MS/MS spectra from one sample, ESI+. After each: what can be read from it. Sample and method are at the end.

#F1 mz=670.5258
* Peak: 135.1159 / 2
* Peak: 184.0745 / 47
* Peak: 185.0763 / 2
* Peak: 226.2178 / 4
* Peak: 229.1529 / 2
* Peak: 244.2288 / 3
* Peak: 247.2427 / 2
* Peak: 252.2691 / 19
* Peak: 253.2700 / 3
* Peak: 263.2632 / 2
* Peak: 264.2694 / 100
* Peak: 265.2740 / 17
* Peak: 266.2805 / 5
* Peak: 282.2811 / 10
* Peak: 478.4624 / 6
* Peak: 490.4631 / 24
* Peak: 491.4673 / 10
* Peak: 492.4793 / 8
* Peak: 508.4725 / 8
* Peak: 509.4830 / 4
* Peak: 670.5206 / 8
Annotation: [M+H]+ of HexCer 18:1;O2/14:1, C38H71NO8 (rule-based lipid annotation). RT = 545 s.
Peaks:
m/z 226.2178 C14H28NO+
m/z 252.2691 C17H34N+
m/z 264.2694 C18H34N+
m/z 282.2811 C18H36NO+
m/z 478.4624 C31H60NO2+
m/z 490.4631 C32H60NO2+
m/z 492.4793 C32H62NO2+
m/z 508.4725 C32H62NO3+
m/z 670.5206 C38H72NO8+ (precursor)

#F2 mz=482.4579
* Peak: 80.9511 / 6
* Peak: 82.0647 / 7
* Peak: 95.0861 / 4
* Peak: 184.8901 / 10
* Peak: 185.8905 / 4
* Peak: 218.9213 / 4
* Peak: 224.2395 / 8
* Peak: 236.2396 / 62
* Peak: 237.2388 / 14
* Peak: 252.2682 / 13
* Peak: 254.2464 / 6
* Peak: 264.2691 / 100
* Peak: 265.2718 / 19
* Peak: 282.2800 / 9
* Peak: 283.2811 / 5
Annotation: ceramide; Cer 30:1;O2; C30H59NO3; [M+H]+. Sum composition; the individual chains are not resolved. RT = 586 s.
Peaks:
m/z 82.0647 C5H8N+
m/z 224.2395 C15H30N+
m/z 236.2396 C16H30N+
m/z 252.2682 C17H34N+
m/z 264.2691 C18H34N+
m/z 282.2800 C18H36NO+

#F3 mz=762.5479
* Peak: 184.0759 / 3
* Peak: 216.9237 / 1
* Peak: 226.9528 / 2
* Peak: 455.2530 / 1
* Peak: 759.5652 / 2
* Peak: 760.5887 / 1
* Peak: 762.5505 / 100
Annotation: Lipid: PC O-36:7 (C44H76NO7P, [M+H]+). Sum composition; the individual chains are not resolved. RT = 579 s.
Peaks:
m/z 184.0759 C12H10NO+
m/z 762.5505 C44H77NO7P+ (precursor)

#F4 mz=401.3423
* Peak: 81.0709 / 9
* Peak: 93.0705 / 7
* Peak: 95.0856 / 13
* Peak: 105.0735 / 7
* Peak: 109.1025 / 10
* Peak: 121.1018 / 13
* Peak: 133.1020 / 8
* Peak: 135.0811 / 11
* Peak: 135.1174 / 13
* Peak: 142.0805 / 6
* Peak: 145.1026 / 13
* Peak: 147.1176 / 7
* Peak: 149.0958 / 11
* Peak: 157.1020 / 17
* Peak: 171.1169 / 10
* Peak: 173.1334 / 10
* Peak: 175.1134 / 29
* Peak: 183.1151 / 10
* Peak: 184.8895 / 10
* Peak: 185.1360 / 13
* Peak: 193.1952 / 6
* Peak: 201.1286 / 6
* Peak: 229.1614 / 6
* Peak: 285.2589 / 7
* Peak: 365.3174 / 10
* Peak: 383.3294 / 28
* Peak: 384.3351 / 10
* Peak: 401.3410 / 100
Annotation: Composition C27H45O2+; not identified further. Class: Steroids and steroid derivatives. RT = 549 s.
Possible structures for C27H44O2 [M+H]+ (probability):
alfacalcidol, C=C1C(=CC=C2CCCC3(C)C2CCC3C(C)CCCC(C)C)CC(O)CC1O, p=0.27
7-Oxocholesterol, CC(C)CCCC(C)C1CCC2C3C(=O)C=C4CC(O)CCC4(C)C3CCC12C, p=0.14
CC(C)CCCC(C)C1CCC2C3CCC45OC4C(=O)CCC5(C)C3CCC12C, p=0.05
something else, p=0.54
Peaks:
m/z 81.0709 C6H9+
m/z 93.0705 C7H9+
m/z 95.0856 C7H11+
m/z 109.1025 C8H13+
m/z 121.1018 C9H13+
m/z 133.1020 C10H13+
m/z 135.0811 C9H11O+
m/z 135.1174 C10H15+
m/z 145.1026 C11H13+
m/z 147.1176 C11H15+
m/z 149.0958 C10H13O+
m/z 157.1020 C12H13+
m/z 171.1169 C13H15+
m/z 173.1334 C13H17+
m/z 175.1134 C12H15O+
m/z 193.1952 C14H25+
m/z 201.1286 C14H17O+
m/z 285.2589 C21H33+
m/z 401.3410 C27H45O2+ (precursor)

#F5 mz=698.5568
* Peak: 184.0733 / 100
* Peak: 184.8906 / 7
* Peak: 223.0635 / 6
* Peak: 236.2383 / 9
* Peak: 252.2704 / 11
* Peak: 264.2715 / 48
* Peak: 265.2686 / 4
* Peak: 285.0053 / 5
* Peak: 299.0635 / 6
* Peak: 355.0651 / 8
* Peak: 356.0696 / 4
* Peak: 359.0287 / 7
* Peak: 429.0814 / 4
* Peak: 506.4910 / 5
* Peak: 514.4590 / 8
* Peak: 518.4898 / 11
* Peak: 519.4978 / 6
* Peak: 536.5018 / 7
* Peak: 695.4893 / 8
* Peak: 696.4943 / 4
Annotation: hexosylceramide; HexCer 18:1;O2/16:1; C40H75NO8; [M+H]+. RT = 583 s.
Peaks:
m/z 236.2383 C16H30N+
m/z 252.2704 C17H34N+
m/z 518.4898 C38H62+•
m/z 519.4978 C38H63+

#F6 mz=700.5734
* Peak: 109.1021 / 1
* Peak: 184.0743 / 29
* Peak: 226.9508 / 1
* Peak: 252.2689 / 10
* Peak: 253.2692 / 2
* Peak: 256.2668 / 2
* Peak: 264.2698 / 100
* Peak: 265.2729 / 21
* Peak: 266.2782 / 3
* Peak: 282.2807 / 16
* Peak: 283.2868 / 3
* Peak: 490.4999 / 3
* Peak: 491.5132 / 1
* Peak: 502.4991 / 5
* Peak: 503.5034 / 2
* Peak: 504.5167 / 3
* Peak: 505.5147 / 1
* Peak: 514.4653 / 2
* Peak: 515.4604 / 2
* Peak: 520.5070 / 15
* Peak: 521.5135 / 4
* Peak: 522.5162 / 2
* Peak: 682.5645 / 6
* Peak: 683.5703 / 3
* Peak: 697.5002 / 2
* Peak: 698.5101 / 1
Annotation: Fragments are those of a hexosylceramide. Mass fits HexCer 18:1;O2/16:0, C40H77NO8, as [M+H]+. Double-bond positions are not determined. RT = 597 s.
Peaks:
m/z 252.2689 C17H34N+
m/z 264.2698 C18H34N+
m/z 282.2807 C18H36NO+
m/z 502.4991 C34H64NO+
m/z 521.5135 C38H65+
m/z 682.5645 C40H76NO7+ loss of H2O

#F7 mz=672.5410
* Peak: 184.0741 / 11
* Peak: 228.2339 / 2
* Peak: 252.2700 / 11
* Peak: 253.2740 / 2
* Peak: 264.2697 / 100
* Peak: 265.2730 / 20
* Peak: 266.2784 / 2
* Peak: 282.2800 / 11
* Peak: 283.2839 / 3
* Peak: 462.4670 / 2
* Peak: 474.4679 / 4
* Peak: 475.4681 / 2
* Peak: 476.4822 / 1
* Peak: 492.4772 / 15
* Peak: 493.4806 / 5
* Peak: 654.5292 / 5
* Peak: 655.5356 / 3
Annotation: Lipid: HexCer 18:1;O2/14:0 (C38H73NO8, [M+H]+). RT = 559 s.
Peaks:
m/z 252.2700 C17H34N+
m/z 264.2697 C18H34N+
m/z 282.2800 C18H36NO+
m/z 474.4679 C32H60NO+
m/z 492.4772 C32H62NO2+

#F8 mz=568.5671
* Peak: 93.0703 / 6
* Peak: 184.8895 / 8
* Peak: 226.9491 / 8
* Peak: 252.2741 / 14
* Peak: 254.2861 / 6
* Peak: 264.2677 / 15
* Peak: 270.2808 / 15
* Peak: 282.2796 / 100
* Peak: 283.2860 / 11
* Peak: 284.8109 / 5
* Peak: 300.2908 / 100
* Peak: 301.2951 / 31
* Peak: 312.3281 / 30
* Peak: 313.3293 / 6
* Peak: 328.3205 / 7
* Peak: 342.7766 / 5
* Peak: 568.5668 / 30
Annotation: Composition C36H74NO3+; not identified further. RT = 585 s.
Peaks:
m/z 93.0703 C7H9+
m/z 254.2861 C17H36N+
m/z 270.2808 C17H36NO+
m/z 282.2796 C18H36NO+
m/z 300.2908 C18H38NO2+
m/z 312.3281 C20H42NO+
m/z 328.3205 C20H42NO2+
m/z 568.5668 C36H74NO3+ (precursor)

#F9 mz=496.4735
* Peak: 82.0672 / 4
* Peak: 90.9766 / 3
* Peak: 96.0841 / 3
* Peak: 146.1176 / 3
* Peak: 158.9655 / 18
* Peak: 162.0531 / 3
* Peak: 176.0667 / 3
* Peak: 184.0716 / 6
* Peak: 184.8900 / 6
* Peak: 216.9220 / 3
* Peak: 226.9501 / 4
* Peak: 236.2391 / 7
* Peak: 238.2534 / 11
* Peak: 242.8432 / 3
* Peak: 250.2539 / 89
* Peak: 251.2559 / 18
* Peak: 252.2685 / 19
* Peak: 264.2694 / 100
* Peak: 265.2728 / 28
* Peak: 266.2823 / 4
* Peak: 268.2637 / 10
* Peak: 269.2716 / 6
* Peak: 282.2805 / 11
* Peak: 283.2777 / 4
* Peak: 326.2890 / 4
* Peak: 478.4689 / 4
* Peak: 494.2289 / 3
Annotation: Level 3: Cer 31:1;O2 | C31H61NO3 | [M+H]+. RT = 604 s.
Peaks:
m/z 236.2391 C16H30N+
m/z 238.2534 C16H32N+
m/z 250.2539 C17H32N+
m/z 252.2685 C17H34N+
m/z 264.2694 C18H34N+
m/z 268.2637 C17H34NO+
m/z 282.2805 C18H36NO+

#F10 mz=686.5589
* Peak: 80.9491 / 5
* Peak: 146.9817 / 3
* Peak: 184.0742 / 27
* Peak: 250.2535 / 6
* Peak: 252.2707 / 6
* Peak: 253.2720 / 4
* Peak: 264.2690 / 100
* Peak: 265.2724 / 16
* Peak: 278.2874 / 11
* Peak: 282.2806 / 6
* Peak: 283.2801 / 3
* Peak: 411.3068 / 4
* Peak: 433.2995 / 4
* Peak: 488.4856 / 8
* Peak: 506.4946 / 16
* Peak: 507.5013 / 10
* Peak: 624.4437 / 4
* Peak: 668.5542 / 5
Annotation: Fragments are those of a hexosylceramide. Mass fits HexCer 18:1;O2/15:0, C39H75NO8, as [M+H]+. RT = 578 s.
Peaks:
m/z 250.2535 C17H32N+
m/z 252.2707 C17H34N+
m/z 264.2690 C18H34N+
m/z 282.2806 C18H36NO+
m/z 488.4856 C33H62NO+
m/z 506.4946 C33H64NO2+

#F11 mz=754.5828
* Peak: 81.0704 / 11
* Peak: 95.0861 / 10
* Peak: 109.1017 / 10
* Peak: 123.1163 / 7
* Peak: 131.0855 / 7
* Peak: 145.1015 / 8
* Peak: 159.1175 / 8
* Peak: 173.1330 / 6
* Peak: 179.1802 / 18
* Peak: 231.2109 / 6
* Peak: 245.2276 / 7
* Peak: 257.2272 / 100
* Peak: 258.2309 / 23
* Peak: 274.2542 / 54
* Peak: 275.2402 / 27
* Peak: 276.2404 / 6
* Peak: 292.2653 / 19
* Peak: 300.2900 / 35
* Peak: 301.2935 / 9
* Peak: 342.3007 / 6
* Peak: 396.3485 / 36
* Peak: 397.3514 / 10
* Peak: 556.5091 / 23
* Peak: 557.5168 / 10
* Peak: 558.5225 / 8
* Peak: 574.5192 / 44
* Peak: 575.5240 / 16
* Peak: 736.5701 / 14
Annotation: Ion C43H80NO9+, likely [M+H]+ of C43H79NO9; structure open. Class: Sphingolipids. RT = 592 s.
Peaks:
m/z 81.0704 C6H9+
m/z 95.0861 C7H11+
m/z 109.1017 C8H13+
m/z 131.0855 C10H11+
m/z 145.1015 C11H13+
m/z 159.1175 C12H15+
m/z 173.1330 C13H17+
m/z 179.1802 C13H23+
m/z 231.2109 C17H27+
m/z 245.2276 C18H29+
m/z 257.2272 C19H29+
m/z 274.2542 C19H32N+
m/z 292.2653 C19H34NO+
m/z 300.2900 C18H38NO2+
m/z 342.3007 C20H40NO3+
m/z 396.3485 C24H46NO3+
m/z 557.5168 C34H69O5+

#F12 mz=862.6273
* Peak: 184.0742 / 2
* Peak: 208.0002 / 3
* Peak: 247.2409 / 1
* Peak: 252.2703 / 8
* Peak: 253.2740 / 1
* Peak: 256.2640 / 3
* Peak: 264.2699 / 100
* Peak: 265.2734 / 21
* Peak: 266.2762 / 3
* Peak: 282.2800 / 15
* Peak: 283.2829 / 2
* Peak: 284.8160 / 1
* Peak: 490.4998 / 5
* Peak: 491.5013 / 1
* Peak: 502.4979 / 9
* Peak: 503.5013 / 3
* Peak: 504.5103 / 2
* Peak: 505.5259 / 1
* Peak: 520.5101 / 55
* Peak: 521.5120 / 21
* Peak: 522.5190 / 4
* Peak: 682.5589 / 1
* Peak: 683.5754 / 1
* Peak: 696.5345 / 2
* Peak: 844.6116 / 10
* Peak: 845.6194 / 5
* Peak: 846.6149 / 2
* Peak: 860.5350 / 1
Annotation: Hex2Cer 18:1;O2/16:0, C46H87NO13, [M+H]+ (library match). Class: dihexosylceramide. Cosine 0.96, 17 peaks. RT = 571 s.
Peaks:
m/z 252.2703 C17H34N+
m/z 256.2640 C16H34NO+
m/z 264.2699 C18H34N+
m/z 282.2800 C18H36NO+
m/z 490.4998 C33H64NO+
m/z 502.4979 C34H64NO+
m/z 520.5101 C34H66NO2+

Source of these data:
Organism: Kyphosus
Instrument: maXis
Preparation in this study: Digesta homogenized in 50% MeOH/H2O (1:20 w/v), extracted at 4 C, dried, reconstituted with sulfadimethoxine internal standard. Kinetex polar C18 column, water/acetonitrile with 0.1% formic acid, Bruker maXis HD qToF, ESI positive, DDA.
Gut section: pyloric caeca
Method: polar C18, ESI positive, DDA, maXis HD
Extract: 50% MeOH/H2O
Material: gut digesta
Study: Fishgut Samples from Kona June 2019
MassIVE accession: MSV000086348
